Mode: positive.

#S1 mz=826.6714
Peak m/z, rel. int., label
826.668, 57, C48H93NO7P+ precursor
184.072, 100, C5H15NO4P+
What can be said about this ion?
Lipid: PC O-40:3 (C48H92NO7P, [M+H]+). Sum composition; the individual chains are not resolved.

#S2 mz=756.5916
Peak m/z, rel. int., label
756.583, 12, C43H83NO7P+ precursor
615.570, 14, C41H75O3+
460.283, 4, C23H43NO6P+
420.321, 39, C22H47NO4P+
338.277, 4, 
337.272, 100, C21H37O3+
335.331, 4, C23H43O+
184.074, 7, 
121.100, 3, 
44.050, 14, C2H6N+
What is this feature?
Ion formula C43H83NO7P+; adduct and structure open. Likely class: Glycerophospholipids. Confidence 1.00.

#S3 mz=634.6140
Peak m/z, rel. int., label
617.604, 12, 
616.595, 39, 
599.587, 5, 
598.595, 14, C41H76NO+
586.591, 8, C40H76NO+
280.259, 12, 
262.252, 100, C18H32N+
250.252, 13, C17H32N+
67.054, 5, C5H7+
60.046, 4, 
What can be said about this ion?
C41H80NO3+; most likely C41H79NO3 as [M+H]+. No structure assigned. Likely class: Fatty Acyls. Confidence 0.96.

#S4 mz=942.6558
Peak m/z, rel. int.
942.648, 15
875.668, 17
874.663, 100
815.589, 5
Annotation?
No annotation.

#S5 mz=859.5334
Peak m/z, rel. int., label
859.529, 100, C43H81NaO13P+ precursor
824.682, 4, 
599.499, 3, 
577.519, 6, 
283.017, 47, C6H13NaO9P+
46.066, 1, 
What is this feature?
C43H81NaO13P+; most likely C43H81O13P as [M+Na]+. No structure assigned. Likely class: Glycerophospholipids. Confidence 0.94.

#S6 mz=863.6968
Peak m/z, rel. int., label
863.695, 100, C49H97N2NaO6P+ precursor
805.622, 3, 
804.620, 25, C46H88NNaO6P+
680.628, 9, 
603.522, 2, 
602.515, 1, 
554.353, 1, C28H54NNaO6P+
513.405, 1, 
339.283, 1, 
86.097, 4, C5H12N+
Annotation?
C49H97N2NaO6P+; most likely C49H97N2O6P as [M+Na]+. No structure assigned. Likely class: Sphingolipids. Confidence 0.91.

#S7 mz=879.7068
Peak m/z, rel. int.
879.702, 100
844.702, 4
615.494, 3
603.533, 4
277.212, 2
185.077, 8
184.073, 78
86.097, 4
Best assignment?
Unassigned.

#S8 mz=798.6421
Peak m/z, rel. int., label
798.639, 26, C46H89NO7P+ precursor
780.670, 4, 
184.072, 100, C5H15NO4P+
86.095, 3, 
Best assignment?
C46H89NO7P+; most likely C46H88NO7P as [M+H]+. No structure assigned. Likely class: Glycerophospholipids. Confidence 0.98.

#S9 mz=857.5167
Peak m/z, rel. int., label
857.513, 100, C43H79NaO13P+ precursor
823.669, 3, 
616.492, 2, 
597.479, 9, 
575.498, 6, 
283.018, 48, C6H13NaO9P+
184.073, 6, C9H12O4+•
109.100, 2, 
81.071, 3, 
Which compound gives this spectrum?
C43H79NaO13P+; most likely C43H79O13P as [M+Na]+. No structure assigned. Likely class: Glycerophospholipids. Confidence 0.93.

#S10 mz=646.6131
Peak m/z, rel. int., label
629.607, 12, 
628.602, 66, C42H78NO2+
610.588, 20, C42H76NO+
282.275, 6, 
280.262, 11, C18H34NO+
264.267, 32, C18H34N+
263.257, 6, 
262.252, 100, C18H32N+
250.252, 8, C17H32N+
95.086, 5, C7H11+
Best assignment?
[M+H]+ of Cer 42:3;O2, C42H79NO3. Confidence 0.97.

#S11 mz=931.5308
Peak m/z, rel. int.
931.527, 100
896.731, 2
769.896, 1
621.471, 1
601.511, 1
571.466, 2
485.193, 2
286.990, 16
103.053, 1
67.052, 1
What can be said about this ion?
Unknown.

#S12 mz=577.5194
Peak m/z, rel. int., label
577.517, 100, C37H69O4+ precursor
265.249, 10, 
239.236, 6, C16H31O+
109.102, 5, C8H13+
97.101, 8, C7H13+
95.086, 10, C7H11+
85.101, 5, C6H13+
83.086, 11, C6H11+
81.070, 9, C6H9+
57.070, 13, C4H9+
What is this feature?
Tentative composition C37H69O4+.

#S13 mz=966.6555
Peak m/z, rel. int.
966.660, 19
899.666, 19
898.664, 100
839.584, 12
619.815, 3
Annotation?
Unknown.

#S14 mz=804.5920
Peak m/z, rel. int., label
804.586, 27, C47H83NO7P+ precursor
663.569, 13, C45H75O3+
420.322, 55, 
386.277, 10, 
385.273, 100, 
322.344, 4, 
184.072, 16, C5H15NO4P+
109.100, 4, 
69.071, 4, 
44.050, 10, C2H6N+
Best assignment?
Ion formula C47H83NO7P+; adduct and structure open. Likely class: Glycerophospholipids. Confidence 0.95.

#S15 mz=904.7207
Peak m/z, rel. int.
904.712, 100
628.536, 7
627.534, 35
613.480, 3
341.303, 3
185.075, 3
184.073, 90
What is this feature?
No annotation.

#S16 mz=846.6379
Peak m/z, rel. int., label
846.632, 82, C50H89NO7P+ precursor
609.344, 5, 
184.073, 100, C5H15NO4P+
95.085, 6, C7H11+
86.098, 7, 
85.099, 8, 
Best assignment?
[M+H]+ of PC O-42:7, C50H88NO7P (rule-based lipid annotation).

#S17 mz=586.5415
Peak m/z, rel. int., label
552.506, 12, 
551.502, 79, C35H67O4+
341.305, 7, C21H41O3+
313.273, 100, C19H37O3+
285.243, 11, C17H33O3+
239.235, 9, C16H31O+
95.086, 5, C7H11+
85.102, 5, C6H13+
81.069, 8, C6H9+
71.088, 5, 
Annotation?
Level 3: DG 16:0_16:0 | C35H68O5 | [M+NH4]+.

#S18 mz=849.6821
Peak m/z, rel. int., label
849.680, 100, C48H95N2NaO6P+ precursor
823.655, 2, 
791.610, 4, 
790.604, 24, C45H86NNaO6P+
781.556, 2, 
667.617, 1, 
666.615, 9, 
521.445, 1, 
184.071, 16, 
86.096, 3, C5H12N+
Identity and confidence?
[M+Na]+ of SM 43:2;O2, C48H95N2O6P. Confidence 0.93.

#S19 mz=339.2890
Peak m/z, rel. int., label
339.287, 45, C21H39O3+ precursor
121.101, 26, C9H13+
97.101, 58, C7H13+
83.085, 52, C6H11+
81.070, 46, C6H9+
71.085, 31, C5H11+
69.070, 100, C5H9+
57.070, 61, C4H9+
55.055, 30, C4H7+
43.055, 34, C3H7+
Which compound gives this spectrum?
C21H39O3+; most likely C21H40O4 as [M+H-H2O]+. No structure assigned. Likely class: Glycerolipids. Confidence 0.95.

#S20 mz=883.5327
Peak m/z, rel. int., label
883.529, 100, C45H81NaO13P+ precursor
848.681, 2, 
838.683, 1, 
837.674, 3, 
623.500, 4, 
601.523, 3, 
283.018, 34, C6H13NaO9P+
184.070, 1, 
140.153, 1, 
81.071, 1, 
Which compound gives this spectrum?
C45H81NaO13P+; most likely C45H81O13P as [M+Na]+. No structure assigned. Likely class: Glycerophospholipids. Confidence 0.92.

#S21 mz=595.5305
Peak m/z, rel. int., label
578.518, 15, 
577.518, 100, C37H69O4+
339.288, 53, C21H39O3+
313.272, 59, C19H37O3+
265.252, 12, C18H33O+
239.236, 8, C16H31O+
95.086, 10, C7H11+
81.070, 11, C6H9+
71.086, 11, C5H11+
57.071, 8, C4H9+
What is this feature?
Tentative composition C37H71O5+.

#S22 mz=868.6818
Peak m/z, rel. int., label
868.676, 100, C50H95NO8P+ precursor
800.630, 3, 
184.072, 87, C5H15NO4P+
86.098, 3, 
Annotation?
PC 42:3, C50H94NO8P, [M+H]+; phosphatidylcholine by its class-specific fragments.

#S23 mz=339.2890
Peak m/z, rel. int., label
339.286, 76, C21H39O3+ precursor
135.116, 36, C10H15+
97.101, 68, C7H13+
95.086, 87, C7H11+
83.086, 75, C6H11+
81.070, 48, C6H9+
71.086, 40, C5H11+
69.070, 100, C5H9+
57.070, 55, C4H9+
55.054, 47, C4H7+
Which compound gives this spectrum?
Ion formula C21H39O3+; adduct and structure open. Likely class: Glycerolipids. Possibly formed in the source. Confidence 1.00.

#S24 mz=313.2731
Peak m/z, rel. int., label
313.271, 17, C19H37O3+ precursor
95.086, 31, C7H11+
85.101, 41, C6H13+
83.085, 17, C6H11+
71.085, 39, C5H11+
69.070, 12, C5H9+
57.071, 100, C4H9+
57.034, 27, C3H5O+
55.056, 10, 
43.055, 30, 
What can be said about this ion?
Ion formula C19H37O3+; adduct and structure open. Likely class: Glycerolipids. Possibly formed in the source. Confidence 1.00.

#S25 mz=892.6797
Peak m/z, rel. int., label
892.677, 100, C52H95NO8P+ precursor
824.668, 9, 
766.606, 2, 
185.075, 4, 
184.073, 75, C5H15NO4P+
71.074, 3, 
60.081, 2, 
What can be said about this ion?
phosphatidylcholine; PC 44:5; C52H94NO8P; [M+H]+.

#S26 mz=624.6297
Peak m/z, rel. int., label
624.628, 27, C40H82NO3+ precursor
607.621, 13, 
606.618, 100, C40H80NO2+
588.610, 6, C40H78NO+
340.353, 9, 
302.307, 7, C18H40NO2+
284.294, 20, C18H38NO+
266.283, 6, C18H36N+
95.086, 5, C7H11+
60.045, 5, 
Best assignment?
C40H81NO3, seen as [M+H]+: Cer 40:0;O2. Compound class: ceramide.

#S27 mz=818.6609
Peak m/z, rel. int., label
818.653, 71, C46H93NO8P+ precursor
627.592, 3, 
187.076, 8, C12H11O2+
185.077, 35, 
184.072, 100, C5H15NO4P+
60.082, 11, C3H10N+
Annotation?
Fragments are those of a phosphatidylcholine. Mass fits PC 38:0, C46H92NO8P, as [M+H]+. Only the total of carbons and double bonds is known.

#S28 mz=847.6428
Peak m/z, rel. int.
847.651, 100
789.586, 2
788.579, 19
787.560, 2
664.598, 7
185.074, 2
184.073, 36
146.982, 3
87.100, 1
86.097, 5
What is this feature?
No annotation.

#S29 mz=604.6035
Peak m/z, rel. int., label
604.602, 27, C40H78NO2+ precursor
586.591, 7, C40H76NO+
340.357, 4, 
282.277, 17, C18H36NO+
265.271, 6, 
264.267, 100, C18H34N+
252.266, 7, 
250.251, 4, 
Identity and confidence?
Fragments are those of a ceramide. Mass fits Cer 18:1;O2/22:0, C40H79NO3, as [M+H-H2O]+.

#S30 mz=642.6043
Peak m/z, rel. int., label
608.564, 22, C38H74NO4+
607.564, 79, C39H75O4+
369.340, 4, 
342.306, 10, 
341.303, 100, C21H41O3+
314.277, 4, 
313.272, 5, C19H37O3+
267.265, 4, 
251.179, 3, 
57.069, 5, C4H9+
Identity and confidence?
Ion formula C39H80NO5+; adduct and structure open. Likely class: Glycerolipids. Confidence 1.00.

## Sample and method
Species: Homo sapiens
MS platform: 6545 Q-TOF LC/MS
Study: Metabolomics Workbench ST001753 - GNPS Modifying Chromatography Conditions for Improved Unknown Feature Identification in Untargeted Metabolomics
Keywords: GNPS
